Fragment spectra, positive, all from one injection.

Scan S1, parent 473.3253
above 25% of base peak: m/z 149.096 [C10H13O+], 173.133 [C13H17+], 185.133 [C14H17+], 187.148 [C14H19+], 427.321
5-25%: m/z 95.086 [C7H11+], 107.086 [C8H11+], 119.086 [C9H11+], 135.117 [C10H15+], 145.101 [C11H13+], 159.117 [C12H15+], 161.133 [C12H17+], 175.148 [C13H19+], 191.143 [C13H19O+], 199.148 [C15H19+], 217.159 [C15H21O+], 233.154 [C15H21O2+], 409.310 [C28H41O2+ loss of CH2O2 + H2O]
Annotation: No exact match. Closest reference: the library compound, C=C(C)C1CCC2(C(=O)O)CCC3(C)C(CCC4C5(C)CCC(=O)C(C)(C)C5C(O)CC43C)C12 ([M+H]+ 471.3469), shifted by +1.9793 (+O -CH2). Ion C29H45O5+, neutral C29H44O5. The link is tentative. Retention 4.3 min.

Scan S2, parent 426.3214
above 25% of base peak: m/z 355.264 [C24H35O2+ loss of H9NO3], 356.267, 373.274 [C24H37O3+ loss of 2 H2O + NH3]
5-25%: m/z 213.164 [C16H21+], 245.154, 319.242, 337.252 [C24H33O+ loss of H11NO4], 374.277
below 5%: m/z 95.086 [C7H11+], 107.086 [C8H11+], 145.101 [C11H13+], 147.117 [C11H15+], 159.117 [C12H15+], 161.133 [C12H17+], 199.148 [C15H19+], 209.133 [C16H17+], 227.144 [C16H19O+], 227.179 [C17H23+]
Annotation: [M+NH4]+, C24H40O5, O=C(O)CCC(C)C1CCC2C3C(O)CC4CC(O)CCC4(C)C3CC(O)C12C, cholic acid [level 2]. Retention 4.3 min.

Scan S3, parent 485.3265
above 25% of base peak: m/z 95.086 [C7H11+], 107.086 [C8H11+], 119.086 [C9H11+], 121.101 [C9H13+], 145.101 [C11H13+], 147.117 [C11H15+], 159.117 [C12H15+], 161.133 [C12H17+], 173.133 [C13H17+], 175.148 [C13H19+], 185.132 [C14H17+], 187.148 [C14H19+], 199.148 [C15H19+], 201.164 [C15H21+], 219.138 [C14H19O2+], 233.154 [C15H21O2+], 247.169, 421.311 [C29H41O2+ loss of CH2O2 + H2O]
Annotation: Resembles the [M+H]+ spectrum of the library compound (C=C(C)C1CCC2(C(=O)O)CCC3(C)C(CCC4C5(C)CCC(=O)C(C)(C)C5C(O)CC43C)C12, m/z 471.3469); the precursor differs by +O -H2. That gives C30H44O5 ([M+H]+). Probably CH2 oxidized to a carbonyl; the site is not known. The link is tentative. Retention 4.3 min.

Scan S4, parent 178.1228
above 25% of base peak: m/z 119.049 [C8H7O+ loss of C3H9N], 178.123 [C11H16NO+ precursor]
5-25%: m/z 58.066 [C3H8N+], 91.054 [C7H7+ loss of C4H9NO]
below 5%: m/z 59.074, 73.029, 120.053, 149.024
Annotation: Composition C11H16NO+; not identified further. Class: Benzene and substituted derivatives. Confidence 1.00. Retention 4.4 min.
Ranked candidates for C11H16NO [M]+: (3-formylphenyl)methyl-trimethylazanium, C[N+](C)(C)Cc1cccc(C=O)c1: 0.34; (2-formylphenyl)methyl-trimethylazanium, C[N+](C)(C)Cc1ccccc1C=O: 0.27; trimethyl(phenacyl)azanium, C[N+](C)(C)CC(=O)c1ccccc1: 0.16; (4-formylphenyl)methyl-trimethylazanium, C[N+](C)(C)Cc1ccc(C=O)cc1: 0.04; none of these: 0.19

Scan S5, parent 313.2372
above 25% of base peak: m/z 67.055 [C5H7+], 71.086 [C5H11+], 81.070 [C6H9+], 93.070 [C7H9+], 95.086 [C7H11+], 99.081 [C6H11O+], 109.101 [C8H13+], 135.117 [C10H15+], 141.127, 277.216 [C18H29O2+ loss of 2 H2O], 295.226 [C18H31O3+ loss of H2O]
5-25%: m/z 83.086 [C6H11+], 107.086 [C8H11+], 119.086 [C9H11+], 121.101 [C9H13+], 133.101 [C10H13+], 169.123, 296.231
Annotation: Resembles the [M+H-H2O]+ spectrum of FA 18:2;O3 (m/z 311.2217); the precursor differs by +H2. Ion formula C18H33O4+. Reads as two more hydrogens (a reduced form). Treat the relationship as a lead only. Retention 4.4 min.

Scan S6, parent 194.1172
above 25% of base peak: m/z 135.044 [C8H7O2+ loss of C3H9N], 194.118 [C11H16NO2+ precursor]
5-25%: m/z 58.066 [C3H8N+], 89.060, 133.086, 177.055
below 5%: m/z 59.050 [C3H7O+], 81.070 [C6H9+], 93.070 [C7H9+], 95.086 [C7H11+ loss of C4H5NO2], 107.049 [C7H7O+ loss of C4H9NO], 119.085 [C9H11+ loss of C2H5NO2], 133.101 [C10H13+ loss of CH3NO2], 135.117 [C10H15+ loss of CHNO2], 136.048, 145.029, 147.117, 175.149
Annotation: Composition C11H16NO2+; not identified further. Confidence 1.00. Retention 4.4 min.
Ranked candidates for C11H16NO2 [M]+: (4-carboxyphenyl)methyl-trimethylazanium, C[N+](C)(C)Cc1ccc(C(=O)O)cc1: 0.15; none of these: 0.85

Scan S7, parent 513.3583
above 25% of base peak: m/z 513.360 [C32H49O5+ precursor]
5-25%: m/z 81.070 [C6H9+], 95.086 [C7H11+], 107.086 [C8H11+], 109.102 [C8H13+], 121.101 [C9H13+], 133.101 [C10H13+], 145.102 [C11H13+], 149.133 [C11H17+], 159.117 [C12H15+], 161.133 [C12H17+], 173.118 [C9H17O3+], 173.133 [C13H17+], 185.133 [C14H17+], 187.149 [C14H19+], 277.217 [C18H29O2+], 341.174 [C21H25O4+], 455.315 [C29H43O4+ loss of C3H6O]
Annotation: Composition C32H49O5+; not identified further. Class: Prenol lipids. Confidence 1.00. Retention 4.4 min.

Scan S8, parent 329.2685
above 25% of base peak: m/z 67.055 [C5H7+], 81.070 [C6H9+], 95.086 [C7H11+], 109.101 [C8H13+], 261.222, 279.232 [C18H31O2+ loss of CH6O2]
5-25%: m/z 69.070 [C5H9+], 93.070 [C7H9+], 97.101 [C7H13+], 107.086 [C8H11+], 121.101 [C9H13+], 123.117 [C9H15+], 125.097 [C8H13O+], 135.117 [C10H15+], 147.117 [C11H15+], 275.201, 280.235, 297.242 [C18H33O3+ loss of CH4O]
Annotation: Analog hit: FA 18:1;O methyl ester | [M+H-H2O]+ | delta +34.0055 | +H2O2. Ion formula C19H37O4+. The scaffold is a hypothesis. Retention 4.4 min.

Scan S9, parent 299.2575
above 25% of base peak: m/z 55.055 [C4H7+], 57.070 [C4H9+], 67.055 [C5H7+], 69.070 [C5H9+], 81.070 [C6H9+], 83.086 [C6H11+], 95.086 [C7H11+], 97.101 [C7H13+], 109.101 [C8H13+], 111.117 [C8H15+], 121.101 [C9H13+], 263.237 [C18H31O+ loss of 2 H2O]
5-25%: m/z 107.086 [C8H11+], 123.117 [C9H15+], 133.101 [C10H13+], 135.117 [C10H15+], 149.133 [C11H17+], 245.226 [C18H29+ loss of 3 H2O]
Annotation: Composition C18H35O3+; not identified further. Confidence 1.00. Retention 4.5 min.

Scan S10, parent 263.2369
above 25% of base peak: m/z 67.055 [C5H7+], 81.070 [C6H9+], 95.086 [C7H11+], 109.101 [C8H13+], 245.227 [C18H29+ loss of H2O], 263.237 [C18H31O+ precursor]
5-25%: m/z 83.086 [C6H11+], 93.070 [C7H9+], 107.086 [C8H11+], 121.101 [C9H13+], 123.117 [C9H15+], 133.101 [C10H13+], 135.117 [C10H15+], 147.117 [C11H15+], 149.133 [C11H17+], 161.133 [C12H17+], 163.148 [C12H19+], 175.148 [C13H19+ loss of C5H12O]
Annotation: Composition C18H31O+; not identified further. Class: Fatty Acyls. Confidence 1.00. Retention 4.5 min.

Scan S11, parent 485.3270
above 25% of base peak: m/z 95.086 [C7H11+], 107.086 [C8H11+], 109.101 [C8H13+], 119.086 [C9H11+], 121.101 [C9H13+], 133.102 [C10H13+], 135.117 [C10H15+], 145.101 [C11H13+], 147.117 [C11H15+], 159.117 [C12H15+], 162.113, 173.133 [C13H17+], 175.148 [C13H19+], 187.148 [C14H19+], 201.164 [C15H21+], 219.138 [C14H19O2+], 439.320 [C29H43O3+ loss of CH2O2], 467.315 [C30H43O4+ loss of H2O]
Annotation: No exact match. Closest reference: Asiatic Acid, CC1CCC2(C(=O)O)CCC3(C)C(=CCC4C5(C)CC(O)C(O)C(C)(CO)C5CCC43C)C2C1C ([M+H-H2O]+ 471.3469), shifted by +13.9793 (+O -H2). Ion formula C30H45O5+. Most simply CH2 oxidized to a carbonyl, position undetermined. The formula is firmer than the structure. Retention 4.5 min.

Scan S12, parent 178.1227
above 25% of base peak: m/z 119.049 [C8H7O+ loss of C3H9N], 178.123 [C11H16NO+ precursor]
5-25%: m/z 58.066 [C3H8N+], 91.054 [C7H7+ loss of C4H9NO]
below 5%: m/z 59.073, 73.029, 81.070, 120.053, 161.133
Annotation: Composition C11H16NO+; not identified further. Class: Benzene and substituted derivatives. Confidence 1.00. Retention 4.5 min.
Ranked candidates for C11H16NO [M]+: (3-formylphenyl)methyl-trimethylazanium, C[N+](C)(C)Cc1cccc(C=O)c1: 0.34; (2-formylphenyl)methyl-trimethylazanium, C[N+](C)(C)Cc1ccccc1C=O: 0.27; trimethyl(phenacyl)azanium, C[N+](C)(C)CC(=O)c1ccccc1: 0.16; (4-formylphenyl)methyl-trimethylazanium, C[N+](C)(C)Cc1ccc(C=O)cc1: 0.04; none of these: 0.19

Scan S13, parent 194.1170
above 25% of base peak: m/z 135.044 [C8H7O2+ loss of C3H9N], 194.118 [C11H16NO2+ precursor]
5-25%: m/z 58.066 [C3H8N+], 89.060, 123.117 [C9H15+ loss of C2HNO2], 135.117 [C10H15+ loss of CHNO2], 177.055
below 5%: m/z 59.050 [C3H7O+], 69.070 [C5H9+], 81.070 [C6H9+], 93.070 [C7H9+], 95.086 [C7H11+ loss of C4H5NO2], 107.085 [C8H11+ loss of C3H5NO2], 121.101 [C9H13+ loss of C2H3NO2], 133.086, 133.101 [C10H13+ loss of CH3NO2], 136.048, 149.133
Annotation: Composition C11H16NO2+; not identified further. Confidence 1.00. Retention 4.6 min.
Ranked candidates for C11H16NO2 [M]+: (4-carboxyphenyl)methyl-trimethylazanium, C[N+](C)(C)Cc1ccc(C(=O)O)cc1: 0.15; none of these: 0.85

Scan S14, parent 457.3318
above 25% of base peak: m/z 81.070 [C6H9+], 95.086 [C7H11+], 107.086 [C8H11+], 109.101 [C8H13+], 119.086 [C9H11+], 121.101 [C9H13+], 133.101 [C10H13+], 140.068, 145.102 [C11H13+], 147.117 [C11H15+], 159.117 [C12H15+], 160.133, 161.133 [C12H17+], 173.133 [C13H17+], 175.148 [C13H19+], 187.148 [C14H19+], 415.273, 457.332 [C29H45O4+ precursor]
Annotation: Composition C29H45O4+; not identified further. Confidence 1.00. Retention 4.6 min.

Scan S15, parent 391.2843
above 25% of base peak: m/z 147.117 [C11H15+], 161.133 [C12H17+], 215.180 [C16H23+], 309.257 [C23H33+ loss of CH6O4], 327.268 [C23H35O+ loss of CH2O2 + H2O], 337.252 [C24H33O+ loss of 3 H2O], 355.264 [C24H35O2+ loss of 2 H2O], 356.266, 373.274 [C24H37O3+ loss of H2O]
5-25%: m/z 107.086 [C8H11+], 145.101 [C11H13+], 149.024, 159.117 [C12H15+], 199.148 [C15H19+], 201.164 [C15H21+], 213.164 [C16H21+], 328.271, 374.278
Annotation: C24H38O4, seen as [M+H]+. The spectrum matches 12-Ketolithocholic acid, CC(CCC(=O)O)C1CCC2C3CCC4CC(O)CCC4(C)C3CC(=O)C12C (MSI level 2). Isomers are not excluded. Compound class: Steroids and steroid derivatives. Retention 4.6 min.

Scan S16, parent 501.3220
above 25% of base peak: m/z 95.086 [C7H11+], 107.086 [C8H11+], 119.086 [C9H11+], 133.101 [C10H13+], 145.101 [C11H13+], 157.101 [C12H13+], 159.117 [C12H15+], 161.133 [C12H17+], 173.133 [C13H17+], 175.148 [C13H19+], 185.133 [C14H17+], 187.148 [C14H19+], 199.148 [C15H19+], 201.164 [C15H21+], 245.154 [C16H21O2+], 419.296 [C29H39O2+ loss of CH6O4], 437.308 [C29H41O3+ loss of CH2O2 + H2O], 465.300 [C30H41O4+ loss of 2 H2O]
Annotation: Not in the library, but it fragments like ilexgeninA (CC1CCC2(C(=O)O)CCC3(C)C(=CCC4C5(C)CCC(O)C(C)(C(=O)O)C5CCC43C)C2C1(C)O) offset by -2.0157 = -H2. That gives C30H44O6 ([M+H]+). Most simply two fewer hydrogens (one more ring or double bond), position undetermined. The link is tentative. Retention 4.6 min.

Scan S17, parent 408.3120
above 25% of base peak: m/z 114.091, 131.118, 309.257 [C23H33+ loss of CH9NO4], 327.268 [C23H35O+ loss of CH7NO3], 337.253 [C24H33O+ loss of H9NO3], 355.263 [C24H35O2+ loss of 2 H2O + NH3], 373.274 [C24H37O3+ loss of H2O + NH3], 391.285 [C24H39O4+ loss of NH3]
5-25%: m/z 72.081, 81.070 [C6H9+], 95.086 [C7H11+], 135.117 [C10H15+], 147.117 [C11H15+], 161.133 [C12H17+], 215.180 [C16H23+], 328.272, 356.267, 374.278
Annotation: Composition C24H42NO4+; not identified further. Confidence 0.99. Retention 4.6 min.

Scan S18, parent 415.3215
above 25% of base peak: m/z 81.070 [C6H9+], 95.086 [C7H11+], 107.086 [C8H11+], 109.101 [C8H13+], 119.086 [C9H11+], 121.101 [C9H13+], 133.101 [C10H13+], 135.117 [C10H15+], 145.101 [C11H13+], 147.117 [C11H15+], 159.117 [C12H15+], 161.133 [C12H17+], 289.216 [C19H29O2+], 303.231 [C20H31O2+], 357.279 [C24H37O2+ loss of C3H6O], 397.310 [C27H41O2+ loss of H2O], 398.314, 415.322 [C27H43O3+ precursor]
Annotation: Composition C27H43O3+; not identified further. Class: Steroids and steroid derivatives. Confidence 1.00. Retention 4.6 min.

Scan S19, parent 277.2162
above 25% of base peak: m/z 79.055 [C6H7+], 81.070 [C6H9+], 93.070 [C7H9+], 95.086 [C7H11+], 107.086 [C8H11+], 121.101 [C9H13+], 135.117 [C10H15+], 149.133 [C11H17+], 224.125, 277.216 [C18H29O2+ precursor]
5-25%: m/z 67.055 [C5H7+], 105.070 [C8H9+], 109.101 [C8H13+], 119.086 [C9H11+], 147.117 [C11H15+], 225.132, 233.129, 259.206 [C18H27O+ loss of H2O]
Annotation: Composition C18H29O2+; not identified further. Class: Fatty Acyls. Confidence 1.00. Retention 4.6 min.

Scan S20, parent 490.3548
above 25% of base peak: m/z 95.086 [C7H11+], 109.101 [C8H13+], 121.101 [C9H13+], 159.117 [C12H15+], 177.164 [C13H21+], 455.315 [C29H43O4+ loss of H2O + NH3]
5-25%: m/z 81.070 [C6H9+], 107.086 [C8H11+], 119.086 [C9H11+], 133.101 [C10H13+], 135.117 [C10H15+], 145.101 [C11H13+], 149.132 [C11H17+], 161.133 [C12H17+], 163.148 [C12H19+], 173.133 [C13H17+], 175.149 [C13H19+], 187.148 [C14H19+]
Annotation: C29H48NO5+; most likely C29H44O5 as [M+NH4]+. No structure assigned. Confidence 0.91. Retention 4.6 min.

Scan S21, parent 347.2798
above 25% of base peak: m/z 67.055 [C5H7+], 81.070 [C6H9+], 85.101 [C6H13+], 93.070 [C7H9+], 95.086 [C7H11+], 109.101 [C8H13+], 113.096 [C7H13O+], 121.101 [C9H13+], 123.117 [C9H15+], 133.101 [C10H13+], 135.117 [C10H15+], 149.133 [C11H17+], 261.221 [C18H29O+ loss of CH10O4], 279.232 [C18H31O2+ loss of CH8O3], 280.235, 293.247 [C19H33O2+ loss of 3 H2O]
5-25%: m/z 107.085 [C8H11+], 243.211 [C18H27+]
Annotation: C19H39O5+; most likely C19H38O5 as [M+H]+. No structure assigned. Class: Fatty Acyls. Confidence 0.98. Retention 4.6 min.
Ranked candidates for C19H38O5 [M+H]+: methyl (9S,12S,13S)-9,12,13-trihydroxyoctadecanoate, CCCCCC(O)C(O)CCC(O)CCCCCCCC(=O)OC: 0.30; methyl 9,10,13-trihydroxyoctadecanoate, CCCCCC(O)CCC(O)C(O)CCCCCCCC(=O)OC: 0.05; methyl 9,10,12-trihydroxyoctadecanoate, CCCCCCC(O)CC(O)C(O)CCCCCCCC(=O)OC: 0.03; CCCCCC(O)C(O)CC(O)CCCCCCCCC(=O)OC (in silico): 0.03; none of these: 0.59

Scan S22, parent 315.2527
above 25% of base peak: m/z 67.055 [C5H7+], 81.070 [C6H9+], 95.086 [C7H11+], 109.101 [C8H13+], 121.101 [C9H13+], 123.117 [C9H15+], 261.221 [C18H29O+ loss of 3 H2O], 279.232 [C18H31O2+ loss of 2 H2O]
5-25%: m/z 69.070 [C5H9+], 83.086 [C6H11+], 93.070 [C7H9+], 97.101 [C7H13+], 107.086 [C8H11+], 135.117 [C10H15+], 147.117 [C11H15+], 161.133 [C12H17+], 280.235, 297.242 [C18H33O3+ loss of H2O]
Annotation: C18H35O4+; most likely C18H34O4 as [M+H]+. No structure assigned. Confidence 0.80. Retention 4.7 min.
Ranked candidates for C18H34O4 [M+H]+: 18-hydroxy-(9,10)-epoxy-octadecanoate, O=C(O)CCCCCCCC1OC1CCCCCCCCO: 0.10; none of these: 0.90

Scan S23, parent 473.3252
above 25% of base peak: m/z 81.070 [C6H9+], 95.086 [C7H11+], 107.086 [C8H11+], 109.101 [C8H13+], 119.086 [C9H11+], 121.101 [C9H13+], 145.101 [C11H13+], 147.117 [C11H15+], 149.133 [C11H17+], 159.117 [C12H15+], 161.133 [C12H17+], 163.148 [C12H19+], 173.133 [C13H17+], 175.148 [C13H19+], 187.148 [C14H19+], 193.159 [C13H21O+], 201.164 [C15H21+], 437.305 [C29H41O3+ loss of 2 H2O]
Annotation: C29H45O5+; most likely C29H44O5 as [M+H]+. No structure assigned. Confidence 0.92. Retention 4.7 min.

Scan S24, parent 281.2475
above 25% of base peak: m/z 55.055 [C4H7+], 57.070 [C4H9+], 67.055 [C5H7+], 69.070 [C5H9+], 81.070 [C6H9+], 83.086 [C6H11+], 95.086 [C7H11+], 97.101 [C7H13+], 106.065, 109.101 [C8H13+], 111.117 [C8H15+], 121.101 [C9H13+], 133.101 [C10H13+], 147.117 [C11H15+], 149.133 [C11H17+], 161.133, 245.226 [C18H29+ loss of 2 H2O], 263.237 [C18H31O+ loss of H2O]
Annotation: Composition C18H33O2+; not identified further. Class: Fatty Acyls. Confidence 1.00. Retention 4.7 min.

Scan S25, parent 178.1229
above 25% of base peak: m/z 119.049 [C8H7O+ loss of C3H9N], 178.123 [C11H16NO+ precursor]
5-25%: m/z 58.066 [C3H8N+], 91.054 [C7H7+ loss of C4H9NO]
below 5%: m/z 59.073, 73.029, 120.053
Annotation: Composition C11H16NO+; not identified further. Class: Benzene and substituted derivatives. Confidence 1.00. Retention 4.7 min.
Ranked candidates for C11H16NO [M]+: (3-formylphenyl)methyl-trimethylazanium, C[N+](C)(C)Cc1cccc(C=O)c1: 0.34; (2-formylphenyl)methyl-trimethylazanium, C[N+](C)(C)Cc1ccccc1C=O: 0.27; trimethyl(phenacyl)azanium, C[N+](C)(C)CC(=O)c1ccccc1: 0.16; (4-formylphenyl)methyl-trimethylazanium, C[N+](C)(C)Cc1ccc(C=O)cc1: 0.04; none of these: 0.19

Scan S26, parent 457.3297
above 25% of base peak: m/z 81.070 [C6H9+], 95.086 [C7H11+], 107.086 [C8H11+], 109.101 [C8H13+], 119.086 [C9H11+], 121.101 [C9H13+], 133.101 [C10H13+], 135.117 [C10H15+], 147.117 [C11H15+], 149.133 [C11H17+], 159.117 [C12H15+], 161.133 [C12H17+], 163.148 [C12H19+], 173.133 [C13H17+], 175.148 [C13H19+], 187.148 [C14H19+], 189.164 [C14H21+], 415.273
Annotation: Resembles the [M+H-H2O]+ spectrum of Asiatic Acid (CC1CCC2(C(=O)O)CCC3(C)C(=CCC4C5(C)CC(O)C(O)C(C)(CO)C5CCC43C)C2C1C, m/z 471.3469); the precursor differs by -CH2. Ion formula C29H45O4+. Treat the relationship as a lead only. Retention 4.8 min.

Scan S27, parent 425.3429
above 25% of base peak: m/z 81.070 [C6H9+], 95.086 [C7H11+], 97.065, 107.086 [C8H11+], 109.101 [C8H13+], 119.086 [C9H11+], 121.101 [C9H13+], 133.101 [C10H13+], 135.117 [C10H15+], 145.101 [C11H13+], 147.117 [C11H15+], 159.117 [C12H15+], 161.133 [C12H17+], 173.132 [C13H17+], 175.149 [C13H19+], 189.164 [C14H21+], 367.299, 425.343 [C29H45O2+ precursor]
Annotation: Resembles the [M+H]+ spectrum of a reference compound (CC(=CCCC(C)C1CCC2(C)C3=CCC4C(C)(C)C(=O)CCC4(C)C3CCC12C)C(=O)O, m/z 455.3520); the precursor differs by -CH2O. That gives C29H44O2 ([M+H]+). The scaffold is a hypothesis. Retention 4.8 min.

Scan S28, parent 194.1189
above 25% of base peak: m/z 135.044 [C8H7O2+ loss of C3H9N], 194.118 [C11H16NO2+ precursor]
5-25%: m/z 58.066 [C3H8N+], 89.060, 136.048, 177.055
below 5%: m/z 59.050 [C3H7O+], 67.055 [C5H7+], 79.054, 81.070 [C6H9+], 93.070 [C7H9+], 95.086 [C7H11+ loss of C4H5NO2], 107.049 [C7H7O+ loss of C4H9NO], 120.081, 121.101, 133.086, 135.117 [C10H15+ loss of CHNO2], 145.028
Annotation: Composition C11H16NO2+; not identified further. Confidence 1.00. Retention 4.8 min.
Ranked candidates for C11H16NO2 [M]+: (4-carboxyphenyl)methyl-trimethylazanium, C[N+](C)(C)Cc1ccc(C(=O)O)cc1: 0.15; none of these: 0.85

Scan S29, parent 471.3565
above 25% of base peak: m/z 81.070 [C6H9+], 95.086 [C7H11+], 107.086 [C8H11+], 109.101 [C8H13+], 119.086 [C9H11+], 121.101 [C9H13+], 133.102 [C10H13+], 135.117 [C10H15+], 145.101 [C11H13+], 147.117 [C11H15+], 159.117 [C12H15+], 161.133 [C12H17+], 173.133 [C13H17+], 175.148 [C13H19+], 187.148 [C14H19+], 201.165 [C15H21+], 205.159 [C14H21O+], 453.342
Annotation: Precursor ion composition C29H47N2O3+; no structure assigned. Retention 4.8 min.

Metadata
Sample origin: Mus musculus
Mass spectrometer: Q Exactive
Strain: C57BL/6N
Material: feces
Method: C18 UHPLC, Q Exactive, positive mode
Study: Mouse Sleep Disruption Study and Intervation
Keywords: Sleep Disruption
